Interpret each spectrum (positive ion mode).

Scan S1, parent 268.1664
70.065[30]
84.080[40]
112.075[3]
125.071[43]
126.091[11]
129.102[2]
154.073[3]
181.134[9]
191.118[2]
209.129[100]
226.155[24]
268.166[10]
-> Likely formula C13H21N3O3 ([M+H]+, ion C13H22N3O3+). Estimated probability 0.92. Retention time: 143 s.
Chance of each structure for C13H21N3O3 [M+H]+: 21% CC(=O)NCCCCC1NC(=O)C2CCCN2C1=O (in silico); 79% something else
Peak assignments: m/z 70.065 C4H8N+; m/z 84.080 C5H10N+; m/z 125.071 C6H9N2O+; m/z 126.091 C7H12NO+; m/z 181.134 C10H17N2O+ (C3H5NO2 lost); m/z 209.129 C11H17N2O2+ (C2H5NO lost); m/z 226.155 C11H20N3O2+ (C2H2O lost); m/z 268.166 C13H22N3O3+ (precursor)

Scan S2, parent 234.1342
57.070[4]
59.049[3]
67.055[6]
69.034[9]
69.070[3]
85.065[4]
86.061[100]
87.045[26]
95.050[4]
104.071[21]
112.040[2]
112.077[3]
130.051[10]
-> [M+H]+, C10H19NO5, CC(C)(CO)C(O)C(=O)NCCCC(=O)O, Hopantenic acid [level 2]. Class: Organic acids and derivatives / Carboxylic acids and derivatives. Retention time: 143 s.
Peak assignments: m/z 57.070 C4H9+; m/z 59.049 C3H7O+; m/z 67.055 C5H7+; m/z 69.034 C4H5O+; m/z 69.070 C5H9+; m/z 85.065 C5H9O+; m/z 86.061 C4H8NO+; m/z 87.045 C4H7O2+ from *CCCC(=O)O; m/z 95.050 C6H7O+; m/z 104.071 C4H10NO2+ from *NCCCC(=O)O; m/z 112.040 C5H6NO2+; m/z 112.077 C6H10NO+; m/z 130.051 C5H8NO3+ from *C(=O)NCCCC(=O)O

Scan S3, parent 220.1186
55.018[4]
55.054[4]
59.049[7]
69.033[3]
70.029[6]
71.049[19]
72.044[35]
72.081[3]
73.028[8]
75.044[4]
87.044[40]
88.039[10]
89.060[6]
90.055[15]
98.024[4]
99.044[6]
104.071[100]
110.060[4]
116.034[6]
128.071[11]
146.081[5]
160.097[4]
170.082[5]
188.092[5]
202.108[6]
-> Likely formula C9H17NO5 ([M+H]+, ion C9H18NO5+). Class: Carboxylic acids and derivatives. Estimated probability 1.00. Retention time: 143 s.
Peak assignments: m/z 55.018 C3H3O+; m/z 59.049 C3H7O+; m/z 70.029 C3H4NO+; m/z 71.049 C4H7O+; m/z 72.044 C3H6NO+; m/z 73.028 C3H5O2+; m/z 75.044 C3H7O2+; m/z 87.044 C4H7O2+; m/z 88.039 C3H6NO2+; m/z 89.060 C4H9O2+; m/z 90.055 C3H8NO2+; m/z 98.024 C4H4NO2+; m/z 99.044 C5H7O2+; m/z 104.071 C4H10NO2+; m/z 110.060 C6H8NO+; m/z 116.034 C4H6NO3+; m/z 128.071 C6H10NO2+ (C3H8O3 lost); m/z 146.081 C6H12NO3+ (C3H6O2 lost); m/z 170.082 C8H12NO3+ (CH6O2 lost); m/z 188.092 C8H14NO4+ (CH4O lost); m/z 202.108 C9H16NO4+ (H2O lost)

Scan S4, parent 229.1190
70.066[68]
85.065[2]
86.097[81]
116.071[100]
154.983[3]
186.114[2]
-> Likely formula C10H16N2O4 ([M+H]+, ion C10H17N2O4+). Class: Carboxylic acids and derivatives. Estimated probability 0.90. Retention time: 144 s.
Peak assignments: m/z 70.066 C4H8N+; m/z 86.097 C5H12N+; m/z 116.071 C5H10NO2+

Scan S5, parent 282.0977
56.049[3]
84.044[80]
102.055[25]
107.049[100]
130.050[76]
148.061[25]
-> Likely formula C13H15NO6 ([M+H]+, ion C13H16NO6+). Class: Carboxylic acids and derivatives. Estimated probability 0.99. Retention time: 144 s.
Chance of each structure for C13H15NO6 [M+H]+: 44% 4-Hydroxyphenylacetylglutamate, O=C(O)CCC(NC(=O)Cc1ccc(O)cc1)C(=O)O; 56% something else
Peak assignments: m/z 84.044 C4H6NO+; m/z 102.055 C4H8NO2+; m/z 107.049 C7H7O+; m/z 130.050 C5H8NO3+; m/z 148.061 C5H10NO4+

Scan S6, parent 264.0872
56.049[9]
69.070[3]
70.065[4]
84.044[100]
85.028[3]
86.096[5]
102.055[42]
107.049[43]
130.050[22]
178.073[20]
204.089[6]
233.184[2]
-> Ion formula probably C13H14NO5+. Estimated probability 0.78. Retention time: 145 s.
Chance of each structure for C13H15NO6 [M+H-H2O]+: 12% 4-Hydroxyphenylacetylglutamate, O=C(O)CCC(NC(=O)Cc1ccc(O)cc1)C(=O)O; 88% something else
Peak assignments: m/z 56.049 C3H6N+; m/z 70.065 C4H8N+; m/z 84.044 C4H6NO+; m/z 102.055 C4H8NO2+; m/z 107.049 C7H7O+; m/z 130.050 C5H8NO3+

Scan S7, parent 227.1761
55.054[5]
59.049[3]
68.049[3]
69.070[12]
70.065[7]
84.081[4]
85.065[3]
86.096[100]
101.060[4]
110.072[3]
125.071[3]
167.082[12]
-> The ion is C12H23N2O2+. Class: Carboxylic acids and derivatives. Estimated probability 0.99. Retention time: 145 s.
Peak assignments: m/z 55.054 C4H7+; m/z 69.070 C5H9+; m/z 70.065 C4H8N+; m/z 86.096 C5H12N+

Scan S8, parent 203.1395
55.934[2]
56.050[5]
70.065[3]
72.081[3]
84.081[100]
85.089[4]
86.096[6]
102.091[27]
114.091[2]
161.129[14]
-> The ion is C9H19N2O3+. Estimated probability 1.00. Retention time: 146 s.
Peak assignments: m/z 56.050 C3H6N+; m/z 84.081 C5H10N+; m/z 86.096 C5H12N+; m/z 102.091 C5H12NO+; m/z 161.129 C7H17N2O2+ (C2H2O lost)

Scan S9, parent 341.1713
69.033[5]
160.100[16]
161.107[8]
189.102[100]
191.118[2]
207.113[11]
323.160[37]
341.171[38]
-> Ion formula probably C16H25N2O6+. Estimated probability 0.69. Retention time: 146 s.
Peak assignments: m/z 69.033 C4H5O+; m/z 160.100 C10H12N2+•; m/z 161.107 C10H13N2+; m/z 189.102 C11H13N2O+; m/z 207.113 C11H15N2O2+; m/z 323.160 C16H23N2O5+ (H2O lost); m/z 341.171 C16H25N2O6+ (precursor)

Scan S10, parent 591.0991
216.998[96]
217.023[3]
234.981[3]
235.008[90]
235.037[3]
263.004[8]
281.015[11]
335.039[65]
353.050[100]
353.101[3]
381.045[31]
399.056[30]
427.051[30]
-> Formula only (level 4): ion C26H23O16+; adduct uncertain. Retention time: 147 s.
Peak assignments: m/z 216.998 C7H5O8+; m/z 235.008 C7H7O9+; m/z 263.004 C8H7O10+; m/z 281.015 C8H9O11+; m/z 335.039 C15H11O9+; m/z 353.050 C15H13O10+; m/z 381.045 C16H13O11+; m/z 399.056 C16H15O12+; m/z 427.051 C17H15O13+

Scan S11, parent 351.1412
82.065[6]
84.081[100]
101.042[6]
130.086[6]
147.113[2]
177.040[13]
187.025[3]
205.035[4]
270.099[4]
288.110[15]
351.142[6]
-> Likely formula C14H26N2O4S2 ([M+H]+, ion C14H27N2O4S2+). Estimated probability 0.93. Retention time: 150 s.
Peak assignments: m/z 82.065 C5H8N+; m/z 84.081 C5H10N+; m/z 101.042 C5H9S+; m/z 130.086 C6H12NO2+; m/z 177.040 C7H13OS2+; m/z 270.099 C13H20NOS2+ (CH7NO3 lost); m/z 288.110 C13H22NO2S2+ (CH5NO2 lost); m/z 351.142 C14H27N2O4S2+ (precursor)

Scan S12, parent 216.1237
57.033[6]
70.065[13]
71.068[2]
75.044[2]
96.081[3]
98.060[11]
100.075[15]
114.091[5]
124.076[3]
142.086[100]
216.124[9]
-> The ion is C10H18NO4+. Estimated probability 0.99. Retention time: 150 s.
Peak assignments: m/z 57.033 C3H5O+; m/z 70.065 C4H8N+; m/z 98.060 C5H8NO+; m/z 100.075 C5H10NO+; m/z 114.091 C6H12NO+; m/z 142.086 C7H12NO2+ (C3H6O2 lost); m/z 216.124 C10H18NO4+ (precursor)

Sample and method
Source: Streptomyces coelicolor
Acquired on: Orbitrap ID-X
Extract: butanol
Method: Orbitrap ID-X LC-MS/MS
Project: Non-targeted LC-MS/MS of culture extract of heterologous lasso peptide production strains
